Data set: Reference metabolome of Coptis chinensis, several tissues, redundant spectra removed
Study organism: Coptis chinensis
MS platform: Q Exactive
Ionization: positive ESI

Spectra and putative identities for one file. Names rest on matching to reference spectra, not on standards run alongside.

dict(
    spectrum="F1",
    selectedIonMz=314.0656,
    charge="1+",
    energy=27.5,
    ions=[(224.070,320,"C14H10NO2+"),(240.065,290,"C14H10NO3+"),(255.053,1250,"C14H9NO4+•"),(270.076,6909,"C15H12NO4+"),(296.055,320,"C16H10NO5+"),(299.114,380),(314.066,10000,"C16H12NO6+ (precursor)")]
)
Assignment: Likely formula C16H11NO6 ([M+H]+, ion C16H12NO6+). (p = 0.84)

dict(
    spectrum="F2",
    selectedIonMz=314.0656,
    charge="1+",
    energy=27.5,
    ions=[(224.070,350,"C14H10NO2+"),(255.053,1230,"C14H9NO4+•"),(270.076,6841,"C15H12NO4+"),(314.066,10000,"C16H12NO6+ (precursor)")]
)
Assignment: Likely formula C16H11NO6 ([M+H]+, ion C16H12NO6+). (p = 0.84)

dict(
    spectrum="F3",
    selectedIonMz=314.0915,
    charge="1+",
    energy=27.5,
    ions=[(97.029,4670,"C5H5O2+"),(121.065,820),(136.062,10000,"C5H6N5+ protonated adenine"),(164.057,680,"C6H6N5O+"),(314.092,1810,"C11H16N5O4S+ (precursor)")]
)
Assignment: 5'-Deoxy-5'-(methylsulfinyl)adenosine, C11H15N5O4S, [M+H]+, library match (level 2). SMILES C(C1OC(n2cnc3c(N)ncnc32)C(O)C1O)S(C)=O. (Nucleosides, nucleotides, and analogues > 5'-deoxyribonucleosides)

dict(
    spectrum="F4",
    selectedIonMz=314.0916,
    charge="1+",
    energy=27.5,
    ions=[(97.029,4490,"C5H5O2+"),(121.065,1010),(136.062,10000,"C5H6N5+ protonated adenine"),(164.057,850,"C6H6N5O+"),(314.092,1890,"C11H16N5O4S+ (precursor)")]
)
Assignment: [M+H]+ of 5'-Deoxy-5'-(methylsulfinyl)adenosine (C11H15N5O4S); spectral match. CS(=O)CC1OC(n2cnc3c(N)ncnc32)C(O)C1O. Class: Nucleosides, nucleotides, and analogues > 5'-deoxyribonucleosides.

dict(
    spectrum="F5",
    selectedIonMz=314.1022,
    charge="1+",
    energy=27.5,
    ions=[(164.071,320,"C9H10NO2+"),(227.094,400),(254.081,240,"C15H12NO3+"),(255.089,4260,"C15H13NO3+•"),(270.076,640,"C15H12NO4+"),(270.112,2209,"C16H16NO3+"),(296.055,430),(299.079,1660,"C16H13NO5+•"),(314.102,10000,"C17H16NO5+ (precursor)")]
)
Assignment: Likely formula C17H15NO5 ([M+H]+, ion C17H16NO5+). (p = 0.74)

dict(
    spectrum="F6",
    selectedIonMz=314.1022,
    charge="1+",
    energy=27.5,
    ions=[(58.066,1220,"C3H8N+"),(107.050,490,"C7H7O+"),(268.097,640,"C16H14NO3+"),(270.076,920,"C15H12NO4+"),(270.104,900),(281.068,320),(296.092,6230,"C17H14NO4+"),(299.113,380),(314.102,10000,"C17H16NO5+ (precursor)")]
)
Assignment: Likely formula C17H15NO5 ([M+H]+, ion C17H16NO5+). (p = 0.75)

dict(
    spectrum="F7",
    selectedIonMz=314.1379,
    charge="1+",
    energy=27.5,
    ions=[(93.070,700,"C7H9+"),(117.034,520,"C8H5O+"),(121.065,6250,"C8H9O+"),(145.028,6050,"C9H5O2+"),(177.055,10000,"C10H9O3+ feruloyl acylium"),(314.139,5088,"C18H20NO4+ (precursor)")]
)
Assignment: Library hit: feruloyltyramine; C18H19NO4; [M+H]+; COc1cc(C=CC(=O)NCCc2ccc(O)cc2)ccc1O. Belongs to Benzenoids > Phenols.

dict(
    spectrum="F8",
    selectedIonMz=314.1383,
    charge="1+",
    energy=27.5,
    ions=[(58.066,950,"C3H8N+"),(121.065,370,"C8H9O+"),(298.107,1870,"C17H16NO4+"),(299.115,4290,"C17H17NO4+•"),(314.138,10000,"C18H20NO4+ (precursor)")]
)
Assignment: Ion formula C18H20NO4+; adduct and structure open. (p = 1.00)

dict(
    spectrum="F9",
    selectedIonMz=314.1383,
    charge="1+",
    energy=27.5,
    ions=[(58.066,2240,"C3H8N+"),(107.050,800,"C7H7O+"),(151.075,630,"C9H11O2+"),(152.071,160,"C8H10NO2+"),(175.075,160,"C11H11O2+"),(269.117,270,"C17H17O3+"),(298.107,1880,"C17H16NO4+"),(299.115,3921,"C17H17NO4+•"),(314.138,10000,"C18H20NO4+ (precursor)")]
)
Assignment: Ion formula C18H20NO4+; adduct and structure open. (p = 1.00)

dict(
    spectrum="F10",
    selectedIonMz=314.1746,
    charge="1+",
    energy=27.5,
    ions=[(58.066,9731,"C3H8N+"),(107.050,3640,"C7H7O+"),(121.065,480,"C8H9O+"),(137.060,560,"C8H9O2+"),(145.065,480,"C10H9O+"),(175.075,880,"C11H11O2+"),(237.092,500,"C16H13O2+"),(269.117,1180,"C17H17O3+"),(314.174,10000,"C19H24NO3+ (precursor)")]
)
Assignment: [M]+ of Lotusine (C19H24NO3); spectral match. COc1cc2c(cc1O)CC[N+](C)(C)C2Cc1ccc(O)cc1 Alternative with the same formula: Magnocurarine (COc1cc2c(cc1O)C(Cc1ccc(O)cc1)[N+](C)(C)CC2). Belongs to Organoheterocyclic compounds > Isoquinolines and derivatives.

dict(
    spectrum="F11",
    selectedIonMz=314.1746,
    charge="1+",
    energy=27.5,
    ions=[(58.066,6841,"C3H8N+"),(107.050,380,"C7H7O+"),(121.065,2971,"C8H9O+"),(123.044,280,"C7H7O2+"),(135.080,570,"C9H11O+"),(143.049,300,"C10H7O+"),(161.060,860,"C10H9O2+"),(269.116,690,"C17H17O3+"),(271.133,320,"C17H19O3+"),(298.108,510),(299.115,1030),(314.175,10000,"C19H24NO3+ (precursor)")]
)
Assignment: Likely formula C19H24NO3 ([M]+, ion C19H24NO3+). Likely class: Isoquinolines and derivatives. (p = 0.92).
Possible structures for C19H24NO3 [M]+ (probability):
Oblongine, COc1ccc2c(c1O)C(Cc1ccc(O)cc1)[N+](C)(C)CC2: 0.08
Lotusine, COc1cc2c(cc1O)CC[N+](C)(C)C2Cc1ccc(O)cc1: 0.08
not listed: 0.84

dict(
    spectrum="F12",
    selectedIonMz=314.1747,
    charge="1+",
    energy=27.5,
    ions=[(200.071,10000,"C12H10NO2+"),(214.086,790,"C13H12NO2+"),(228.102,730,"C14H14NO2+"),(240.102,580,"C15H14NO2+"),(296.164,820,"C19H22NO2+"),(314.175,6270,"C19H24NO3+ (precursor)")]
)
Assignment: Ion formula C19H24NO3+; adduct and structure open. (p = 1.00)

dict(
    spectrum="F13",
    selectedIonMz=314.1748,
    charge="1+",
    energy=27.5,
    ions=[(121.065,9438,"C8H9O+ methoxybenzyl"),(135.081,830,"C9H11O+"),(137.060,1060,"C8H9O2+"),(143.049,1150,"C10H7O+"),(159.080,1000,"C11H11O+"),(175.075,2539,"C11H11O2+"),(223.111,780,"C16H15O+"),(251.107,1080,"C17H15O2+"),(283.133,1949,"C18H19O3+"),(314.175,10000,"C19H24NO3+ (precursor)")]
)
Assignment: [M+H]+, C19H23NO3, COc1ccc(CC2c3cc(O)c(OC)cc3CCN2C)cc1, N,O-dimethylcoclaurine [level 2]. (Organoheterocyclic compounds / Isoquinolines and derivatives)

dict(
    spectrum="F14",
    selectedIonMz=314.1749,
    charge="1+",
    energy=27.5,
    ions=[(58.066,2220,"C3H8N+"),(107.050,3660,"C7H7O+"),(121.065,270,"C8H9O+"),(137.059,430,"C8H9O2+"),(143.049,970,"C10H7O+"),(145.064,500,"C10H9O+"),(175.076,580,"C11H11O2+"),(192.103,150),(209.095,390,"C15H13O+"),(227.825,160),(237.091,610,"C16H13O2+"),(269.117,1050,"C17H17O3+"),(314.175,10000,"C19H24NO3+ (precursor)")]
)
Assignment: [M]+ of Lotusine (C19H24NO3); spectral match. COc1cc2c(cc1O)CC[N+](C)(C)C2Cc1ccc(O)cc1 Could also be Magnocurarine (COc1cc2c(cc1O)C(Cc1ccc(O)cc1)[N+](C)(C)CC2). Compound class: Organoheterocyclic compounds / Isoquinolines and derivatives.

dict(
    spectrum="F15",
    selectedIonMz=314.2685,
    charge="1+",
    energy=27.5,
    ions=[(60.045,10000,"C2H6NO+"),(67.055,1190,"C5H7+"),(69.071,480,"C5H9+"),(72.045,720,"C3H6NO+"),(79.055,470,"C6H7+"),(81.071,1230,"C6H9+"),(83.086,530,"C6H11+"),(93.070,660,"C7H9+"),(95.086,1160,"C7H11+"),(105.070,490,"C8H9+"),(107.086,550,"C8H11+"),(109.102,630,"C8H13+"),(121.101,410,"C9H13+"),(138.063,500),(278.248,640,"C18H32NO+"),(296.258,1080,"C18H34NO2+"),(314.269,7871,"C18H36NO3+ (precursor)")]
)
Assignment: Ion formula C18H36NO3+; adduct and structure open. (p = 1.00).
Possible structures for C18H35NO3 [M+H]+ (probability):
12-[5-hydroxy-6-(hydroxymethyl)piperidin-2-yl]dodecan-2-one, CC(=O)CCCCCCCCCCC1CCC(O)C(CO)N1: 0.06
Prosopinine, CCC(=O)CCCCCCCCCC1CCC(O)C(CO)N1: 0.05
12-[5-hydroxy-6-(hydroxymethyl)piperidin-2-yl]dodecan-6-one, CCCCCC(=O)CCCCCCC1CCC(O)C(CO)N1: 0.04
not listed: 0.85

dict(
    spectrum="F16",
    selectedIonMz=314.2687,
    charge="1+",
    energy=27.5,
    ions=[(57.071,2350,"C4H9+"),(60.045,7510,"C2H6NO+"),(67.055,7739,"C5H7+"),(69.071,2571,"C5H9+"),(71.050,700,"C4H7O+"),(71.086,770,"C5H11+"),(79.055,2671,"C6H7+"),(81.071,9482,"C6H9+"),(83.086,3040,"C6H11+"),(85.065,650,"C5H9O+"),(91.055,1080,"C7H7+"),(93.071,4209,"C7H9+"),(95.086,10000,"C7H11+"),(107.086,2600,"C8H11+"),(109.102,4780,"C8H13+"),(119.086,810,"C9H11+"),(121.065,1240,"C8H9O+"),(121.101,4299,"C9H13+"),(123.117,2400,"C9H15+"),(131.086,1010,"C10H11+"),(133.101,780,"C10H13+"),(135.117,3950,"C10H15+"),(137.097,640,"C9H13O+"),(142.131,810),(145.028,2710),(147.117,930,"C11H15+"),(177.054,3970),(243.210,1010,"C18H27+"),(261.222,2681,"C18H29O+"),(278.220,770),(278.248,2510,"C18H32NO+"),(279.231,4199,"C18H31O2+"),(296.229,3059),(296.259,4299,"C18H34NO2+"),(308.091,980),(314.269,6748,"C18H36NO3+ (precursor)")]
)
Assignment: Ion formula C18H36NO3+; adduct and structure open. (p = 1.00)

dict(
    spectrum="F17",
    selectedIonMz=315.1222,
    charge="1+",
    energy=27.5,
    ions=[(91.055,10000,"C7H7+"),(149.060,610,"C9H9O2+"),(191.070,660,"C11H11O3+"),(195.065,2400,"C10H11O4+"),(209.097,490,"C15H13O+"),(238.099,2529,"C16H14O2+•"),(239.070,900,"C15H11O3+"),(241.122,2820,"C16H17O2+"),(254.093,3679,"C16H14O3+•"),(269.117,6558,"C17H17O3+"),(297.112,2529,"C18H17O4+"),(315.123,6519,"C18H19O5+ (precursor)")]
)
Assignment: Likely formula C18H18O5 ([M+H]+, ion C18H19O5+). (p = 0.96).
Possible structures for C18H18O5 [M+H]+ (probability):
COc1cc2c(c(OC)c1C)OC(c1ccccc1)C(O)C2=O: 0.18
COc1cc(OC)c2c(c1C)OC(O)(Cc1ccccc1)C2=O (in silico): 0.03
not listed: 0.79

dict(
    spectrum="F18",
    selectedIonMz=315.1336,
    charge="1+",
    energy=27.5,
    ions=[(81.071,240,"C6H9+"),(95.086,250,"C7H11+"),(107.086,290,"C8H11+"),(109.102,200,"C8H13+"),(145.101,420,"C11H13+"),(159.117,280,"C12H15+"),(164.071,310,"C9H10NO2+"),(178.050,4070,"C9H8NO3+"),(226.110,960,"C14H14N2O+•"),(241.097,1090,"C14H13N2O2+"),(241.134,260,"C15H17N2O+"),(254.105,1340,"C15H14N2O2+•"),(269.092,1730,"C15H13N2O3+"),(269.128,2759,"C16H17N2O2+"),(287.138,930),(297.123,1639,"C17H17N2O3+"),(297.221,840),(300.110,2561,"C16H16N2O4+•"),(315.134,10000,"C17H19N2O4+ (precursor)")]
)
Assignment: Likely formula C17H18N2O4 ([M+H]+, ion C17H19N2O4+). (p = 0.72)
